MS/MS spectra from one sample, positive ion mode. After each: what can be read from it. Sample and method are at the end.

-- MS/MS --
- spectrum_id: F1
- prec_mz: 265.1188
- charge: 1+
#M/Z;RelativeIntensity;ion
55.055;84;C4H7+
57.071;83;C4H9+
66.996;42;
67.055;75;C5H7+
69.070;49;C5H9+
79.055;66;C6H7+
81.070;96;C6H9+
93.071;60;C7H9+
95.086;100;C7H11+
107.086;82;C8H11+
121.102;55;C9H13+
123.117;48;C9H15+
131.086;51;C10H11+
135.117;53;C10H15+
139.039;45;C7H7O3+
Interpretation: The ion is C13H17N2O4+. Confidence 0.95. Retention time: 443 s.

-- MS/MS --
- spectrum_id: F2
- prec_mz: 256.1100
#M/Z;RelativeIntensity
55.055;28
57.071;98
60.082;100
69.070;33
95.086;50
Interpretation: Unassigned. Retention time: 379 s.

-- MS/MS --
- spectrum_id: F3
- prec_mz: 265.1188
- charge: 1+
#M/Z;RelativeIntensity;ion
55.055;61;C4H7+
57.071;44;C4H9+
67.055;38;C5H7+
69.070;41;C5H9+
81.070;63;C6H9+
85.907;37;
86.067;37;
91.055;45;C7H7+
93.070;87;C7H9+
95.086;100;C7H11+
107.086;41;C8H11+
109.101;63;C8H13+
121.101;84;C9H13+
247.241;43;
Interpretation: The ion is C13H17N2O4+. Confidence 0.95. Retention time: 445 s.

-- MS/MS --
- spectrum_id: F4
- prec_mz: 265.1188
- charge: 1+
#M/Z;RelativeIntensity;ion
55.055;38;C4H7+
57.071;32;C4H9+
67.055;58;C5H7+
69.071;84;C5H9+
81.071;68;C6H9+
83.086;54;C6H11+
93.071;32;C7H9+
95.086;100;C7H11+
97.102;52;C7H13+
107.086;30;C8H11+
109.102;35;C8H13+
121.101;58;C9H13+
135.117;24;C10H15+
187.113;19;
209.772;20;
247.130;25;
247.169;25;
247.242;35;
Interpretation: The ion is C13H17N2O4+. Confidence 0.95. Retention time: 418 s.

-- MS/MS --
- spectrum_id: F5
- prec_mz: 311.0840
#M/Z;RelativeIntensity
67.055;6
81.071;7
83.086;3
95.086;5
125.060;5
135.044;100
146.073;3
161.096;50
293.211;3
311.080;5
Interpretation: Unknown. Retention time: 397 s.

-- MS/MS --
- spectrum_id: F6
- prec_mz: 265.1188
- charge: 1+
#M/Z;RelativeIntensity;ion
55.055;49;C4H7+
57.071;69;C4H9+
67.055;48;C5H7+
69.070;73;C5H9+
81.070;100;C6H9+
85.953;36;
93.070;74;C7H9+
95.086;72;C7H11+
105.070;57;C8H9+
107.086;93;C8H11+
109.102;45;C8H13+
121.102;56;C9H13+
131.034;63;C5H7O4+
134.071;49;
192.901;57;
237.780;39;
Interpretation: The ion is C13H17N2O4+. Confidence 0.95. Retention time: 453 s.

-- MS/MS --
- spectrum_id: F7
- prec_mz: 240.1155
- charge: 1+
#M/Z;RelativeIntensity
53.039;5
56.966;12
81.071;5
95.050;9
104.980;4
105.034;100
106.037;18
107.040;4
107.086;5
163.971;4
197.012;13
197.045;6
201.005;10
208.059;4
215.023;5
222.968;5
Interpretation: Unknown. Retention time: 356 s.

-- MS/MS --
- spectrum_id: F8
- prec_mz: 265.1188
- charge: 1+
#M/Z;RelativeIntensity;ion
55.055;26;C4H7+
57.071;96;C4H9+
67.055;71;C5H7+
69.071;91;C5H9+
79.055;36;C6H7+
81.070;100;C6H9+
83.086;42;C6H11+
93.070;72;C7H9+
95.050;29;C6H7O+
95.086;67;C7H11+
97.102;25;C7H13+
99.081;39;C6H11O+
105.070;51;C8H9+
107.086;51;C8H11+
109.101;54;C8H13+
121.101;49;C9H13+
131.086;28;C10H11+
133.101;31;C10H13+
135.081;35;C9H11O+
135.117;37;C10H15+
137.095;32;C9H13O+
149.133;43;C11H17+
247.241;41;
Interpretation: The ion is C13H17N2O4+. Confidence 0.95. Retention time: 439 s.

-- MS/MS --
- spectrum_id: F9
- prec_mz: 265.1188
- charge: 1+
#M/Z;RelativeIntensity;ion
54.030;33;
55.055;43;C4H7+
57.071;84;C4H9+
67.055;55;C5H7+
69.071;74;C5H9+
81.071;88;C6H9+
85.065;40;C5H9O+
93.070;100;C7H9+
95.050;51;C6H7O+
95.086;49;C7H11+
107.086;64;C8H11+
109.102;56;C8H13+
121.101;59;C9H13+
129.996;34;
250.154;40;
Interpretation: The ion is C13H17N2O4+. Confidence 0.95. Retention time: 451 s.

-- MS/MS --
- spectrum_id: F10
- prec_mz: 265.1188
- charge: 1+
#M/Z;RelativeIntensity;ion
55.055;55;C4H7+
57.071;86;C4H9+
62.052;35;
67.055;86;C5H7+
69.070;59;C5H9+
71.050;45;C4H7O+
78.102;39;
79.055;58;C6H7+
81.071;87;C6H9+
91.054;45;C7H7+
93.070;100;C7H9+
95.086;90;C7H11+
99.045;42;C5H7O2+
105.071;46;C8H9+
107.086;74;C8H11+
109.065;75;C7H9O+
109.101;76;C8H13+
121.101;87;C9H13+
133.935;40;
135.116;71;C10H15+
149.097;48;C10H13O+
Interpretation: The ion is C13H17N2O4+. Confidence 0.95. Retention time: 430 s.

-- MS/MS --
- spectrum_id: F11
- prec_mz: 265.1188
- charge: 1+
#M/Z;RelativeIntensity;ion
55.055;47;C4H7+
57.071;61;C4H9+
67.055;40;C5H7+
69.034;27;C4H5O+
69.071;48;C5H9+
81.071;84;C6H9+
83.086;40;C6H11+
85.065;35;C5H9O+
85.923;25;
93.071;38;C7H9+
95.086;100;C7H11+
107.086;37;C8H11+
109.102;36;C8H13+
111.081;42;C7H11O+
121.102;50;C9H13+
131.034;35;C5H7O4+
131.085;38;C10H11+
193.246;28;
Interpretation: The ion is C13H17N2O4+. Confidence 0.95. Retention time: 438 s.

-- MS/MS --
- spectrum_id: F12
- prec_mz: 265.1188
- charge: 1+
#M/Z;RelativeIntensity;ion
55.055;40;C4H7+
57.034;59;C3H5O+
57.071;83;C4H9+
67.055;65;C5H7+
69.070;88;C5H9+
79.055;50;C6H7+
81.070;94;C6H9+
93.070;100;C7H9+
95.086;81;C7H11+
105.070;55;C8H9+
107.086;59;C8H11+
131.035;60;C5H7O4+
135.081;50;C9H11O+
145.100;51;C11H13+
215.026;40;
247.133;63;
Interpretation: The ion is C13H17N2O4+. Confidence 0.95. Retention time: 453 s.

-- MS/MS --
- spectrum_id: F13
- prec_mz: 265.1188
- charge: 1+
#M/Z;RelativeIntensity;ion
57.071;66;C4H9+
67.055;52;C5H7+
69.071;36;C5H9+
81.071;100;C6H9+
93.070;55;C7H9+
94.130;23;
95.086;58;C7H11+
99.044;34;C5H7O2+
107.085;32;C8H11+
109.102;31;C8H13+
119.086;29;C9H11+
121.102;62;C9H13+
135.116;25;
147.118;33;C11H15+
163.148;31;
178.811;25;
247.133;37;
Interpretation: The ion is C13H17N2O4+. Confidence 0.95. Retention time: 445 s.

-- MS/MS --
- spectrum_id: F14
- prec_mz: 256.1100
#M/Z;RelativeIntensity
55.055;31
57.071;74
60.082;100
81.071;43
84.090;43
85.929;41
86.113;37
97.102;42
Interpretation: Unassigned. Retention time: 382 s.

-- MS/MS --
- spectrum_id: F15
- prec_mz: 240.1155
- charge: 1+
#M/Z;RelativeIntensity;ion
57.070;23;C4H9+
59.049;20;C3H7O+
95.050;17;C6H7O+
95.086;19;C7H11+
105.034;100;C7H5O+
159.836;26;
227.860;21;
Interpretation: The ion is C13H19ClNO+. Class: Benzene and substituted derivatives. Confidence 0.93. Retention time: 406 s.

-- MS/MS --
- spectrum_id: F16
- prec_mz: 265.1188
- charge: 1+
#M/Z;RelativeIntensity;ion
57.071;100;C4H9+
67.055;42;C5H7+
79.055;44;C6H7+
81.071;75;C6H9+
93.071;62;C7H9+
95.086;87;C7H11+
105.071;41;C8H9+
107.086;44;C8H11+
121.101;70;C9H13+
135.116;54;C10H15+
163.149;36;
168.883;39;
247.131;43;
Interpretation: The ion is C13H17N2O4+. Confidence 0.95. Retention time: 454 s.

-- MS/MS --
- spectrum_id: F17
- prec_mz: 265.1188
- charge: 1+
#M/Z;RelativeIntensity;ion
55.055;50;C4H7+
57.071;78;C4H9+
67.055;80;C5H7+
69.071;99;C5H9+
79.055;41;C6H7+
81.070;86;C6H9+
85.938;38;
85.956;34;
95.086;100;C7H11+
107.050;48;C7H7O+
107.086;66;C8H11+
108.912;38;
121.102;61;C9H13+
247.132;55;
Interpretation: The ion is C13H17N2O4+. Confidence 0.95. Retention time: 450 s.

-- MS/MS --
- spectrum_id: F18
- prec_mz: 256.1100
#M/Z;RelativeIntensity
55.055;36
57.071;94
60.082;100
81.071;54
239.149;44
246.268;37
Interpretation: Unknown. Retention time: 382 s.

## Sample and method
Instrument: Q Exactive Plus
Preparation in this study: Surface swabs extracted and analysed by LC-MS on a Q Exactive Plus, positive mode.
Method: positive mode, Q Exactive Plus
Run type: pooled QC
Study: 06242021-swab-project- -run-by
